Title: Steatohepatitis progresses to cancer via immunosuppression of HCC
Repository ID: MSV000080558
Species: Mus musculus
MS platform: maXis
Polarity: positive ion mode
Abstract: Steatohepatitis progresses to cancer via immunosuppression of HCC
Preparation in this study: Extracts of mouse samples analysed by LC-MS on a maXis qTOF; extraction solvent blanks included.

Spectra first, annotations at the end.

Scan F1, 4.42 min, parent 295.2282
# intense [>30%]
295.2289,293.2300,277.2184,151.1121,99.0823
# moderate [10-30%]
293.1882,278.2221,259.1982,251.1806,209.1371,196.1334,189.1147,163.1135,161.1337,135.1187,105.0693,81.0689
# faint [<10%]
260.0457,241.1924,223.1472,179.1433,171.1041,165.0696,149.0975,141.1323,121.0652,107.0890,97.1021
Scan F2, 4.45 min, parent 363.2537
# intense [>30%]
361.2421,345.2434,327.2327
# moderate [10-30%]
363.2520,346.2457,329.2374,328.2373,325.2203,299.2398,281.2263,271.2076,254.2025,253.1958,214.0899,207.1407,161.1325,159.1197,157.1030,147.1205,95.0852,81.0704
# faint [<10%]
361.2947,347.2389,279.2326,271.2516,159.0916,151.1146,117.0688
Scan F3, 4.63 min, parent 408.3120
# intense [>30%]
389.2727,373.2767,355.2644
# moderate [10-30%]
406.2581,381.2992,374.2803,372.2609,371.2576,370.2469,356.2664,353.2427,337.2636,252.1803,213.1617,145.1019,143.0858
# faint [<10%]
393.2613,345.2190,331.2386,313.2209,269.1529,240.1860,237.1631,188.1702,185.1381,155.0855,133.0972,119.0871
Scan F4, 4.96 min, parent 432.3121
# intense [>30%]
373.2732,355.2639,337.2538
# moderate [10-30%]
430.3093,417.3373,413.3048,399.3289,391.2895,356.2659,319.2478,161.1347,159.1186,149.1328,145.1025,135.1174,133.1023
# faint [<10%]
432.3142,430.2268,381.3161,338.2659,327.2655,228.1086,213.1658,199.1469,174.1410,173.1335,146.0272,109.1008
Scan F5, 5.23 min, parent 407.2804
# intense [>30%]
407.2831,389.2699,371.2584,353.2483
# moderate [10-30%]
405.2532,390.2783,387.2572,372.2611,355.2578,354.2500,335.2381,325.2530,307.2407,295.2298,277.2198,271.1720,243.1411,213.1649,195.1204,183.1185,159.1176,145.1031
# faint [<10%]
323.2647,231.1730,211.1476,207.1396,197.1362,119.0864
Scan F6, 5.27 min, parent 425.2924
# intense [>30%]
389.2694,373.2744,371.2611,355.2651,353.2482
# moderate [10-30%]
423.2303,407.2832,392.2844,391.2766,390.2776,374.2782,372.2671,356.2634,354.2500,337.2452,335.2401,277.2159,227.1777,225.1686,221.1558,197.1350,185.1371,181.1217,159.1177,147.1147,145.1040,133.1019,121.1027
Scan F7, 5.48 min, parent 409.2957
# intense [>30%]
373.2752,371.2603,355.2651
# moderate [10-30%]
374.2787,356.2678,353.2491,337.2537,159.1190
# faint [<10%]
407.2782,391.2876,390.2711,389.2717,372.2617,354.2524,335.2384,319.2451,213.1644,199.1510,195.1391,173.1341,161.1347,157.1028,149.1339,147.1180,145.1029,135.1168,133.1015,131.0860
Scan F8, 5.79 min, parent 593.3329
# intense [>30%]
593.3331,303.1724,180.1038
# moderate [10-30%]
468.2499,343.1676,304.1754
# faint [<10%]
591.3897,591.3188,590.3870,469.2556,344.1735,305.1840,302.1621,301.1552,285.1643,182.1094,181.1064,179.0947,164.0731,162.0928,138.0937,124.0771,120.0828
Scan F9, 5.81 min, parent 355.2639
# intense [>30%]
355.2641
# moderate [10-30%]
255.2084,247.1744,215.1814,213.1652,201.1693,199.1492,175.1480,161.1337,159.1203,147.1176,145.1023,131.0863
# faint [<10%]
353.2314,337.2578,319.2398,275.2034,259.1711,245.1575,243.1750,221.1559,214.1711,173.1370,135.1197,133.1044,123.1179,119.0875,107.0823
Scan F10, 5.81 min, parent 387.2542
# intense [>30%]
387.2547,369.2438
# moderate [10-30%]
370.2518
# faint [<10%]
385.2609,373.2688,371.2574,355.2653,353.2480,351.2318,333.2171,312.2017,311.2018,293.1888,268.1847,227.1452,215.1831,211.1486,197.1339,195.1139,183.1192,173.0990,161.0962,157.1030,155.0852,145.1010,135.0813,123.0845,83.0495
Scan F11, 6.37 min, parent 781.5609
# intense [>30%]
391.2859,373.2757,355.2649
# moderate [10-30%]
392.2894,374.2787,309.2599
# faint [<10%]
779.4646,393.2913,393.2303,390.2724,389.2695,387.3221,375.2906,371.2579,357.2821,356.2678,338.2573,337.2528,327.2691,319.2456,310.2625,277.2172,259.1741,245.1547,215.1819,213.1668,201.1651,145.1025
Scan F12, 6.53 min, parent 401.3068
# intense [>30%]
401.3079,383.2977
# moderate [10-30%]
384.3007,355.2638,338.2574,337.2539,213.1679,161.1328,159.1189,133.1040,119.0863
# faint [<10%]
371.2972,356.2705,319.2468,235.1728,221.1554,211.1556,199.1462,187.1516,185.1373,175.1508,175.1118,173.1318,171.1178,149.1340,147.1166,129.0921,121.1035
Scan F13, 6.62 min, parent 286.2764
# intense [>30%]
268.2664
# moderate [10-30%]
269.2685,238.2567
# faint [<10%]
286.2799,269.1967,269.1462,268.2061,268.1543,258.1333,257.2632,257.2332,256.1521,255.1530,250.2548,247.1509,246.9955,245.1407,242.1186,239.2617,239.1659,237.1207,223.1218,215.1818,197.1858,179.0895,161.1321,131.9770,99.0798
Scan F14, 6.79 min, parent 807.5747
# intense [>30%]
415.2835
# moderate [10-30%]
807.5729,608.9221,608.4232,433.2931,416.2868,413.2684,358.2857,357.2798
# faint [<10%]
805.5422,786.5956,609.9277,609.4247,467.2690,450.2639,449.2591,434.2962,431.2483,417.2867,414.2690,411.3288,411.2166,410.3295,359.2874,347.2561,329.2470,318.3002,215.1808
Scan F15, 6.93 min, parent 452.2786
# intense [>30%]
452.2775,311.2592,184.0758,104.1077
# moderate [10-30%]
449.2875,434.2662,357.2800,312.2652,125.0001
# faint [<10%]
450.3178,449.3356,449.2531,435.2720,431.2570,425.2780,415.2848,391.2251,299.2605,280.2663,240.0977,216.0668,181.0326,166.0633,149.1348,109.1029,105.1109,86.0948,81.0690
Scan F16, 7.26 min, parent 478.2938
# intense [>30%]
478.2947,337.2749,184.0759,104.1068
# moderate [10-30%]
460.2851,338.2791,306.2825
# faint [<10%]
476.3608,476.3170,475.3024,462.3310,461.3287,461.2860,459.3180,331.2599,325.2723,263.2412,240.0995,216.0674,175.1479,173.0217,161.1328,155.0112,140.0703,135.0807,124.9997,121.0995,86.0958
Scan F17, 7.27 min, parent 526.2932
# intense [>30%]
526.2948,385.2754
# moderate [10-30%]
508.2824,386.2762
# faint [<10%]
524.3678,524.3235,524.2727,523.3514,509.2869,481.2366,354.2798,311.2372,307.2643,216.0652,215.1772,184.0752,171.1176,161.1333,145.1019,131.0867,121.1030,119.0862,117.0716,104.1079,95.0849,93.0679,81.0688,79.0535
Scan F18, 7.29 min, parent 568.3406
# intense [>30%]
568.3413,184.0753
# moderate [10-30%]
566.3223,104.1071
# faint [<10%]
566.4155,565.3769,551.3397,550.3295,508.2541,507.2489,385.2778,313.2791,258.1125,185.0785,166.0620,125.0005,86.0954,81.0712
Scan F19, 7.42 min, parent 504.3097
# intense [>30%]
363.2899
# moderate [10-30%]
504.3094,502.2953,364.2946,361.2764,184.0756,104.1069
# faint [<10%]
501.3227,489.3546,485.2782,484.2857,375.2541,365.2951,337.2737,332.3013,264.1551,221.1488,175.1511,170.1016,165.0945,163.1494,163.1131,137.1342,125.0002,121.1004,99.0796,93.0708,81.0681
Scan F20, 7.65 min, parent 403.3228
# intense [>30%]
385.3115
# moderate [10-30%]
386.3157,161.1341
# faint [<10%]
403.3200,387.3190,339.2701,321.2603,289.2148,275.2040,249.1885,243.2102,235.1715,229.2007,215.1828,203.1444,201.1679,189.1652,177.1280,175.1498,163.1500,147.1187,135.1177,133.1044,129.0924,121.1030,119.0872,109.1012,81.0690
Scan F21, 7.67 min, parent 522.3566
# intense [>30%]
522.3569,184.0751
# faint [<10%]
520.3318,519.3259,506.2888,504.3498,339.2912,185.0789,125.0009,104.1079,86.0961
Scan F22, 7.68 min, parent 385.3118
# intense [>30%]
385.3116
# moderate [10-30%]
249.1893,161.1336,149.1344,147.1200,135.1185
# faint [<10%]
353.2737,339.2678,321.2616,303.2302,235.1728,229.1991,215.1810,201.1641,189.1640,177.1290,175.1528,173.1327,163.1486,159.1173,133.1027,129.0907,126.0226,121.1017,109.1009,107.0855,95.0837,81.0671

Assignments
F1 (295.2282): Ion formula C18H31O3+; adduct and structure open.
F2 (363.2537): Ion formula C22H35O4+; adduct and structure open.
Chance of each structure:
  Dinorhyocholic acid, CC(C(=O)O)C1CCC2C3C(O)C(O)C4CC(O)CCC4(C)C3CCC12C as [M+H-H2O]+: 0.05
  CC12CCC(O)CC1=CCC1C2CCC2(C)C1CCC2(O)CCC(=O)O as [M+H]+: 0.03
  Bisnorcholic acid, CC(C(=O)O)C1CCC2C3C(O)CC4CC(O)CCC4(C)C3CC(O)C12C as [M+H-H2O]+: 0.03
  Dinoravicholic acid, CC(C(=O)O)C1C(O)CC2C3C(O)CC4CC(O)CCC4(C)C3CCC21C as [M+H-H2O]+: 0.03
  other: 0.86
F3 (408.3120): Ion formula C24H42NO4+; adduct and structure open. Class: Steroids and steroid derivatives.
Chance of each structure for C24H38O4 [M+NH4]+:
  3a,7k-chenodeoxy-cholic-acid, CC(CCC(=O)O)C1CCC2C3C(=O)CC4CC(O)CCC4(C)C3CCC12C: 0.26
  7alpha-hydroxy-3-oxo-5beta-cholan-24-oate, CC(CCC(=O)O)C1CCC2C3C(O)CC4CC(=O)CCC4(C)C3CCC12C: 0.12
  12alpha-hydroxy-3-oxo-5beta-cholan-24-oate, CC(CCC(=O)O)C1CCC2C3CCC4CC(=O)CCC4(C)C3CC(O)C12C: 0.04
  other: 0.58
F4 (432.3121): Ion formula C26H42NO4+; adduct and structure open.
F5 (407.2804): Ion formula C24H39O5+; adduct and structure open. Class: Steroids and steroid derivatives.
F6 (425.2924): Ion formula C24H41O6+; adduct and structure open. Class: Steroids and steroid derivatives.
F7 (409.2957): [M+H]+ of C24H40O5. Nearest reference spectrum Muricholic acid, CC(CCC(=O)O)C1CCC2C3C(O)C(O)C4CC(O)CCC4(C)C3CCC12C; the fit is partial, so an isomer is as likely. Could also be cholic acid (CC(CCC(=O)O)C1CCC2C3C(O)CC4CC(O)CCC4(C)C3CC(O)C12C). (Steroids and steroid derivatives)
F8 (593.3329): C33H45N4O6+; most likely C33H44N4O6 as [M+H]+. No structure assigned. Class: Tetrapyrroles and derivatives.
Chance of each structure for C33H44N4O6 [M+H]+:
  Urobilinogen, CCC1=C(C)C(Cc2[nH]c(Cc3[nH]c(CC4NC(=O)C(C)=C4CC)c(C)c3CCC(=O)O)c(CCC(=O)O)c2C)NC1=O: 0.47
  CCC1=C(C)C(Cc2[nH]c(Cc3[nH]c(CC4NC(=O)C(CC)=C4C)c(C)c3CCC(=O)O)c(CCC(=O)O)c2C)NC1=O: 0.14
  other: 0.39
F9 (355.2639): Ion formula C24H35O2+; adduct and structure open. Class: Steroids and steroid derivatives.
F10 (387.2542): Ion formula C24H35O4+; adduct and structure open.
F11 (781.5609): Ion formula C48H77O8+; adduct and structure open. Class: Steroids and steroid derivatives.
F12 (401.3068): Ion formula C26H41O3+; adduct and structure open. Class: Steroids and steroid derivatives.
F13 (286.2764): C17H36NO2+; most likely C17H35NO2 as [M+H]+. No structure assigned.
F14 (807.5747): Ion formula C48H80NaO8+; adduct and structure open. Class: Steroids and steroid derivatives.
F15 (452.2786): Ion formula C21H43NO7P+; adduct and structure open. Class: Glycerophospholipids.
F16 (478.2938): Ion formula C23H45NO7P+; adduct and structure open. Class: Glycerophospholipids.
F17 (526.2932): Ion formula C27H45NO7P+; adduct and structure open. Class: Glycerophospholipids.
F18 (568.3406): Lipid: LPC 22:6 (C30H50NO7P, [M+H]+).
F19 (504.3097): Ion formula C25H47NO7P+; adduct and structure open. Class: Glycerophospholipids.
F20 (403.3228): Ion formula C26H43O3+; adduct and structure open. Class: Steroids and steroid derivatives.
F21 (522.3566): Ion formula C26H53NO7P+; adduct and structure open. Class: Glycerophospholipids.
F22 (385.3118): Ion formula C26H41O2+; adduct and structure open. Class: Steroids and steroid derivatives.
